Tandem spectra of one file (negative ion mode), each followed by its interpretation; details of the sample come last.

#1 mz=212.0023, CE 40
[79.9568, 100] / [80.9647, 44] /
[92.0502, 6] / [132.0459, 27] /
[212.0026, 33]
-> Neutral formula C8H7NO4S ([M-H]-); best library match Indoxyl sulfate, SMILES O=S(=O)(O)Oc1c[nH]c2ccccc12. RT 8.2 min.
Fragment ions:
  80.9647 HO3S- (loss of C8H5NO)
  92.0502 C6H6N- (loss of C2O4S)
  132.0459 C8H6NO- from *Oc1c[nH]c2ccccc12
  212.0026 C8H6NO4S- (precursor)

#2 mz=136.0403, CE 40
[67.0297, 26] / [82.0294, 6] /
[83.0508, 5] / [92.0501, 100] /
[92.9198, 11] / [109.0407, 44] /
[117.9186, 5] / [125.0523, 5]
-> Ion C7H6NO2-, likely [M-H]- of C7H7NO2; structure open. Confidence 0.98. RT 7.7 min.
Fragment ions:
  82.0294 C4H4NO- (loss of C3H2O)
  92.0501 C6H6N- (loss of CO2)
Possible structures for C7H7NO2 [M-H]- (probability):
  2-Aminobenzoic acid, Nc1ccccc1C(=O)O, p=22%
  phenylcarbamic acid, O=C(O)Nc1ccccc1, p=6%
  4-aminobenzoic acid, Nc1ccc(C(=O)O)cc1, p=4%
  3-Pyridylacetic acid, O=C(O)Cc1cccnc1, p=4%
  none of these, p=64%

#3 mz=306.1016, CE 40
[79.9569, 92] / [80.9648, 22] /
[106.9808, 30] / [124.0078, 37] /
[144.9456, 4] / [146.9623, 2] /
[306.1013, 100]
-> Ion C12H20NO6S-, likely [M-H]- of C12H21NO6S; structure open. Confidence 0.95. RT 8.2 min.
Fragment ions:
  80.9648 HO3S-
  106.9808 C2H3O3S- (loss of C10H17NO3)
  124.0078 C2H6NO3S- (loss of C10H14O3)
  306.1013 C12H20NO6S- (precursor)

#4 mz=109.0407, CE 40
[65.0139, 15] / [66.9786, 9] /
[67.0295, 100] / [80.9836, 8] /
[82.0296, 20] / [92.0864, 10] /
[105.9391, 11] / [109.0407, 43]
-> Ion C5H5N2O-, likely [M-H]- of C5H6N2O; structure open. Confidence 0.97. RT 8.1 min.
Fragment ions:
  65.0139 C3HN2- (loss of C2H4O)
  67.0295 C3H3N2- (loss of C2H2O)
  82.0296 C4H4NO- (loss of HCN)
  109.0407 C5H5N2O- (precursor)
Possible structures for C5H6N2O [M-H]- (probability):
  N-[(Z)-2-cyanoethenyl]acetamide, CC(=O)NC=CC#N, p=43%
  N-(1-cyanoethenyl)acetamide, C=C(C#N)NC(C)=O, p=8%
  none of these, p=49%

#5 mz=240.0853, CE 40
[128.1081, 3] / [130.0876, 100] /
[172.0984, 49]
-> Ion C9H15NNaO5-, likely [M-H+HCOONa]- of C8H15NO3; structure open. This ion alone may not settle the call. Confidence 0.93. RT 8.2 min.
Fragment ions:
  130.0876 C6H12NO2- (loss of C3H3NaO3)
  172.0984 C8H14NO3- (loss of CHNaO2)

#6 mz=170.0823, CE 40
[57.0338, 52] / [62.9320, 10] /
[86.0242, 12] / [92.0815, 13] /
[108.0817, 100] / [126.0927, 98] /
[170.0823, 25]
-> Ion C8H12NO3-, likely [M-H]- of C8H13NO3; structure open. Confidence 0.99. RT 7.6 min.
Fragment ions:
  57.0338 C3H5O- (loss of C5H7NO2)
  86.0242 C3H4NO2- (loss of C5H8O)
  108.0817 C7H10N- (loss of CH2O3)
  126.0927 C7H12NO- (loss of CO2)
  170.0823 C8H12NO3- (precursor)
Possible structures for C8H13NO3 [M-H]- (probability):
  2-cyclohexyl-2-hydroxyiminoacetic acid, O=C(O)C(=NO)C1CCCCC1, p=13%
  none of these, p=87%

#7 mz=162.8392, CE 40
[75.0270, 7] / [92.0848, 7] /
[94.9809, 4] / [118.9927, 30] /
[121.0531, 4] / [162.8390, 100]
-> No confident match or formula. RT 8.3 min.

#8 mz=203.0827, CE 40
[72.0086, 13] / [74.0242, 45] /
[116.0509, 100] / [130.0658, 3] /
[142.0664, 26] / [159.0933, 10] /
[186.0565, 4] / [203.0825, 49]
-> Neutral formula C11H12N2O2 ([M-H]-); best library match Tryptophan, SMILES NC(Cc1c[nH]c2ccccc12)C(=O)O. RT 7.6 min.
Fragment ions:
  72.0086 C2H2NO2- (loss of C9H9N)
  74.0242 C2H4NO2- glycinate
  116.0509 C8H6N- from *c1c[nH]c2ccccc12
  130.0658 C9H8N- from *Cc1c[nH]c2ccccc12
  142.0664 C10H8N- (loss of CH3NO2)
  159.0933 C10H11N2- (loss of CO2)
  186.0565 C11H8NO2- (loss of NH3)
  203.0825 C11H11N2O2- (precursor)

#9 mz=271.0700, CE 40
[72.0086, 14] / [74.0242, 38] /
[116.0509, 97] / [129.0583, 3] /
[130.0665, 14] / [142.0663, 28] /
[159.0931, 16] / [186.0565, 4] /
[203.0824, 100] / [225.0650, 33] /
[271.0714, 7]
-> Composition C12H12N2NaO4-; not identified further. This ion alone may not settle the call. Confidence 0.98. RT 7.6 min.
Fragment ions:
  72.0086 C2H2NO2- (loss of C10H10NNaO2)
  74.0242 C2H4NO2- (loss of C10H8NNaO2)
  116.0509 C8H6N- (loss of C4H6NNaO4)
  130.0665 C9H8N- (loss of C3H4NNaO4)
  142.0663 C10H8N- (loss of C2H4NNaO4)
  159.0931 C10H11N2- (loss of C2HNaO4)
  203.0824 C11H11N2O2- (loss of CHNaO2)
  225.0650 C11H10N2NaO2- (loss of CH2O2)
  271.0714 C12H12N2NaO4- (precursor)

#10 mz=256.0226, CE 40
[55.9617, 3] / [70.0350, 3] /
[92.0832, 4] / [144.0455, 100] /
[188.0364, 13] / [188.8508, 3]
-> Ion C11H7NNaO5-, likely [M-H+HCOONa]- of C10H7NO3; structure open. This ion alone may not settle the call. Confidence 0.91. RT 7.7 min.
Fragment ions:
  144.0455 C9H6NO- (loss of C2HNaO4)

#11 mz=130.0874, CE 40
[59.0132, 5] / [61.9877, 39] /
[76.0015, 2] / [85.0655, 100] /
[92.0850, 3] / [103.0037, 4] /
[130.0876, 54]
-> Composition C6H12NO2-; not identified further. Confidence 1.00. RT 7.8 min.
Fragment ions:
  59.0132 C2H3O2- (loss of C4H9N)
  85.0655 C5H9O- (loss of CH3NO)
  130.0876 C6H12NO2- (precursor)

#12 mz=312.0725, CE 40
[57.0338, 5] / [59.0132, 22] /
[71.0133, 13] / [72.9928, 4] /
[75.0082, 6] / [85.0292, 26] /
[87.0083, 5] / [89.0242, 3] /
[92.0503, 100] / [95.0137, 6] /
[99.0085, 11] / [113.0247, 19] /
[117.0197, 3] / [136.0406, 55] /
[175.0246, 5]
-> Level 3: related to the [M-H]- ion of Acetaminophen glucuronide, CC(=O)Nc1ccc(OC2OC(C(=O)O)C(O)C(O)C2O)cc1, with -CH2 (-14.0157 Da). So [M-H]- of C13H15NO8. Treat the relationship as a lead only. RT 7.7 min.
Fragment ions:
  57.0338 C3H5O-
  59.0132 C2H3O2-
  71.0133 C3H3O2-
  72.9928 C2HO3-
  75.0082 C2H3O3-
  85.0292 C4H5O2-
  87.0083 C3H3O3-
  89.0242 C3H5O3-
  95.0137 C5H3O2-
  99.0085 C4H3O3-
  113.0247 C5H5O3- (loss of C8H9NO5)
  117.0197 C4H5O4- (loss of C9H9NO4)
  136.0406 C7H6NO2- (loss of C6H8O6)
  175.0246 C6H7O6- (loss of C7H7NO2)

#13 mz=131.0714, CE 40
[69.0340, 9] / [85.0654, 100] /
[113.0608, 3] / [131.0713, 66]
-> Composition C6H11O3-; not identified further. Confidence 1.00. RT 8.0 min.
Fragment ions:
  69.0340 C4H5O- (loss of C2H6O2)
  85.0654 C5H9O- (loss of CH2O2)
  131.0713 C6H11O3- (precursor)

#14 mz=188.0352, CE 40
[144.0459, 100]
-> Ion C10H6NO3-, likely [M-H]- of C10H7NO3; structure open. Confidence 0.99. RT 7.7 min.
Fragment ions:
  144.0459 C9H6NO- (loss of CO2)
Possible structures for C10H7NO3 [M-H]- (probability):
  Kynurenic acid, O=C(O)c1cc(=O)c2ccccc2[nH]1, p=36%
  4-oxo-1H-quinoline-3-carboxylic acid, O=C(O)c1cnc2ccccc2c1O, p=4%
  none of these, p=60%

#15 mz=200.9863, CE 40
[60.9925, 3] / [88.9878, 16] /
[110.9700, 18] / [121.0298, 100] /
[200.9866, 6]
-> Ion C7H5O5S-, likely [M-H]- of C7H6O5S; structure open. Confidence 0.99. RT 7.8 min.
Fragment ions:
  88.9878 C2HO4- (loss of C5H4OS)
  121.0298 C7H5O2- (loss of SO3)
  200.9866 C7H5O5S- (precursor)
Possible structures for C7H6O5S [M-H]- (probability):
  benzoic acid sulfate, O=C(OS(=O)(=O)O)c1ccccc1, p=13%
  O=Cc1cccc(OS(=O)(=O)O)c1, p=4%
  none of these, p=83%

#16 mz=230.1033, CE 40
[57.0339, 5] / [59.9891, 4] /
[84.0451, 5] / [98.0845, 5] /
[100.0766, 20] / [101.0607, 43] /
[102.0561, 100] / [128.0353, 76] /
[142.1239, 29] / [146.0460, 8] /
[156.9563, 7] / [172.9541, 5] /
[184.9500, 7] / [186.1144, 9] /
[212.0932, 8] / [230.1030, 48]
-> Composition C10H16NO5-; not identified further. Class: Carboxylic acids and derivatives. Confidence 1.00. RT 7.6 min.
Fragment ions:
  57.0339 C3H5O- (loss of C7H11NO4)
  84.0451 C4H6NO- (loss of C6H10O4)
  100.0766 C5H10NO- (loss of C5H6O4)
  101.0607 C5H9O2- (loss of C5H7NO3)
  102.0561 C4H8NO2- (loss of C6H8O3)
  128.0353 C5H6NO3- (loss of C5H10O2)
  142.1239 C8H16NO- (loss of C2O4)
  146.0460 C5H8NO4- (loss of C5H8O)
  186.1144 C9H16NO3- (loss of CO2)
  212.0932 C10H14NO4- (loss of H2O)
  230.1030 C10H16NO5- (precursor)

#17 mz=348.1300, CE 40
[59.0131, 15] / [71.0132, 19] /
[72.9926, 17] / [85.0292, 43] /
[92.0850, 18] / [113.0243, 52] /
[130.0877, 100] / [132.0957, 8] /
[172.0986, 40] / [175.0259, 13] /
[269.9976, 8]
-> Ion C14H22NO9-, likely [M-H]- of C14H23NO9; structure open. Confidence 0.99. RT 7.7 min.
Fragment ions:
  59.0131 C2H3O2-
  71.0132 C3H3O2-
  72.9926 C2HO3-
  85.0292 C4H5O2-
  113.0243 C5H5O3-
  130.0877 C6H12NO2-
  172.0986 C8H14NO3- (loss of C6H8O6)

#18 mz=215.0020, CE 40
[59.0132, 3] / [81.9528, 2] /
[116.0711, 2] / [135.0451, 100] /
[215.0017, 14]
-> Ion C8H7O5S-, likely [M-H]- of C8H8O5S; structure open. Confidence 0.99. RT 8.2 min.
Fragment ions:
  135.0451 C8H7O2- (loss of SO3)
  215.0017 C8H7O5S- (precursor)
Possible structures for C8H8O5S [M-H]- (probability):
  (5-ethenyl-2-hydroxyphenyl)oxidanesulfonic acid, C=Cc1ccc(O)c(OS(=O)(=O)O)c1, p=13%
  (4-ethenyl-2-hydroxyphenyl) hydrogen sulfate, C=Cc1ccc(OS(=O)(=O)O)c(O)c1 (in silico), p=4%
  none of these, p=83%

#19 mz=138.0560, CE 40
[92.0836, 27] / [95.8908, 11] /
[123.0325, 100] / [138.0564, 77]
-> Ion C7H8NO2-, likely [M-H]- of C7H9NO2; structure open. Confidence 0.93. RT 7.7 min.
Fragment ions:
  123.0325 C6H5NO2-•
  138.0564 C7H8NO2- (precursor)

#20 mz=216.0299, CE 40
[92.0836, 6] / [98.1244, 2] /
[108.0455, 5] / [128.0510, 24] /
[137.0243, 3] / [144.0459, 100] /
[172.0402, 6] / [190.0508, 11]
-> Ion C11H6NO4-, likely [M-H]- of C11H7NO4; structure open. Confidence 0.98. RT 7.7 min.
Fragment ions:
  128.0510 C9H6N- (loss of C2O4)
  144.0459 C9H6NO- (loss of C2O3)
  172.0402 C10H6NO2- (loss of CO2)
Possible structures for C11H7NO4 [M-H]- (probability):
  2,3-Quinolinedicarboxylic acid, O=C(O)c1cc2ccccc2nc1C(=O)O, p=30%
  none of these, p=70%

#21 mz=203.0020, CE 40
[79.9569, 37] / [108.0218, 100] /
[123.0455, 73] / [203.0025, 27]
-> Ion C7H7O5S-, likely [M-H]- of C7H8O5S; structure open. Confidence 0.99. RT 7.8 min.
Fragment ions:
  108.0218 C6H4O2-•
  123.0455 C7H7O2- (loss of SO3)
  203.0025 C7H7O5S- (precursor)
Possible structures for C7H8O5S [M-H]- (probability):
  2-Methoxyphenol sulfate, COc1ccccc1OS(=O)(=O)O, p=12%
  3-Methoxyphenol sulfate, COc1cccc(OS(=O)(=O)O)c1, p=3%
  none of these, p=85%

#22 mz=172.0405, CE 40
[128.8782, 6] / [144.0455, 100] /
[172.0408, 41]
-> Ion C10H6NO2-, likely [M-H]- of C10H7NO2; structure open. Confidence 0.94. RT 7.7 min.
Fragment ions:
  144.0455 C9H6NO- (loss of CO)
  172.0408 C10H6NO2- (precursor)
Possible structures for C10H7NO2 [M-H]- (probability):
  4-hydroxy-1-iminonaphthalen-2-one, N=C1C(=O)C=C(O)c2ccccc21, p=15%
  8-Hydroxyquinoline-2-carboxaldehyde, O=Cc1ccc2cccc(O)c2n1, p=4%
  4-Hydroxyquinoline-2-carbaldehyde, O=Cc1cc(=O)c2ccccc2[nH]1, p=3%
  none of these, p=78%

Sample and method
Organism: Canis lupus familiaris
Instrument: Thermo Q Exactive Orbitrap
Preparation in this study: Serum (100 µL) precipitated with 8:1:1 acetonitrile:methanol:acetone, dried, reconstituted in 0.1% formic acid; reversed-phase C18-PFP UHPLC, Q Exactive Orbitrap, positive and negative ESI separate injections.
Material: serum
Sample: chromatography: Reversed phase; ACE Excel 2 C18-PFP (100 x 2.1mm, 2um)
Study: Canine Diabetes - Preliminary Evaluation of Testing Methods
